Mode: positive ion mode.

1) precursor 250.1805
56.965 10
58.065 100 C3H8N+
77.006 4
121.065 4 C8H9O+
178.225 5
208.955 4
224.927 5
226.928 5
227.096 5
227.926 4
Interpretation: Ion C15H24NO2+, likely [M+H]+ of C15H23NO2; structure open. Confidence 0.91. Energy setting: 40.
Possible structures for C15H23NO2 [M+H]+ (probability): N,O-Desmethyltramadol, CN(C)CC1CCCCC1(O)c1cccc(O)c1 43%; COc1cccc(C2(O)CCCC2CN(C)C)c1 3%; something else 54%

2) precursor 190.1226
119.049 100 C8H7O+ (loss of C4H9N)
119.086 3
144.102 3
148.985 5
149.014 5
149.967 3
166.981 25
166.996 5
167.977 27
190.123 13 C12H16NO+ precursor
Interpretation: Ion formula C12H16NO+; adduct and structure open. Class: Benzene and substituted derivatives. Confidence 0.93. Energy setting: 10.

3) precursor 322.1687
85.065 19 C5H9O+
130.050 12 C5H8NO3+
147.117 50 C11H15+
165.128 60 C11H17O+
183.138 100 C11H19O2+
277.006 16
281.069 20
299.080 15
305.142 26 C14H25O5S+ (loss of NH3)
322.169 19 C14H28NO5S+ precursor
Interpretation: Ion C14H28NO5S+, likely [M+H]+ of C14H27NO5S; structure open. Class: Carboxylic acids and derivatives. Confidence 0.97. Energy setting: 20.

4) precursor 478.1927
197.081 19 C10H13O4+
203.070 10 C12H11O3+
207.102 8 C12H15O3+
235.096 13 C13H15O4+
239.128 7 C13H19O4+
267.123 100 C14H19O5+
285.116 10
302.141 12
393.125 5
455.123 4
Interpretation: Ion C20H32NO12+, likely [M+NH4]+ of C20H28O12; structure open. Confidence 0.96. Energy setting: 25.

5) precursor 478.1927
197.081 5 C10H13O4+
203.070 3
235.097 5 C13H15O4+
239.128 1
267.123 100 C14H19O5+
285.116 3
285.134 1
302.141 8
455.125 4
Interpretation: Ion C20H32NO12+, likely [M+NH4]+ of C20H28O12; structure open. Confidence 0.98. Energy setting: 20.

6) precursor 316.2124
84.960 25
85.029 15 C4H5O2+
95.086 100 C7H11+
102.970 7
113.096 39 C7H13O+
187.112 8 C13H15O+
188.116 12
195.909 23
213.920 15
223.904 9
Interpretation: Ion formula C16H30NO5+; adduct and structure open. Confidence 0.98. Energy setting: 40.

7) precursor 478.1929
189.052 2
203.070 3
218.881 2
235.096 3
267.123 100 C14H19O5+
285.133 7 C14H21O6+
302.140 5 C17H20NO4+
405.135 3
437.115 6
455.124 7
Interpretation: Ion C20H32NO12+, likely [M+NH4]+ of C20H28O12; structure open. Confidence 0.96. Energy setting: 15.

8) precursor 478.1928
175.076 3
189.092 2
197.081 100 C10H13O4+
203.071 7 C12H11O3+
207.102 8 C12H15O3+
235.097 14 C13H15O4+
239.128 5 C13H19O4+
259.076 3
267.124 8 C14H19O5+
393.123 4
Interpretation: Ion C20H32NO12+, likely [M+NH4]+ of C20H28O12; structure open. Confidence 0.96. Energy setting: 40.

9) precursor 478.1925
189.092 7 C12H13O2+
197.081 78 C10H13O4+
203.071 9 C12H11O3+
207.102 17 C12H15O3+
225.112 7 C12H17O4+
235.097 36 C13H15O4+
239.128 12 C13H19O4+
267.123 100 C14H19O5+
285.116 9
302.141 9
Interpretation: Ion C20H32NO12+, likely [M+NH4]+ of C20H28O12; structure open. Confidence 0.93. Energy setting: 30.

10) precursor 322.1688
85.065 17 C5H9O+
88.039 15 C3H6NO2+
130.050 16 C5H8NO3+
147.117 40 C11H15+
165.128 64 C11H17O+
183.138 100 C11H19O2+
277.006 10
299.080 19
305.142 26 C14H25O5S+ (loss of NH3)
322.168 26 C14H28NO5S+ precursor
Interpretation: Ion C14H28NO5S+, likely [M+H]+ of C14H27NO5S; structure open. Class: Carboxylic acids and derivatives. Confidence 0.99. Energy setting: 20.

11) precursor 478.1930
89.060 3
197.081 22 C10H13O4+
203.071 4
207.102 3
235.097 17 C13H15O4+
239.128 6 C13H19O4+
267.123 100 C14H19O5+
285.116 4
320.952 3
455.125 4
Interpretation: Ion C20H32NO12+, likely [M+NH4]+ of C20H28O12; structure open. Confidence 0.96. Energy setting: 25.

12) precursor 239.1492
56.965 9
84.960 3
85.029 4
89.060 100 C4H9O2+
107.070 2
133.086 3
134.097 6
197.092 3
201.044 2
203.059 3
Interpretation: Ion C10H23O6+, likely [M+H]+ of C10H22O6; structure open. Confidence 0.98. Energy setting: 40.
Possible structures for C10H22O6 [M+H]+ (probability): pentaethylene glycol, OCCOCCOCCOCCOCCO 43%; something else 57%

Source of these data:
Study organism: Homo sapiens
Study: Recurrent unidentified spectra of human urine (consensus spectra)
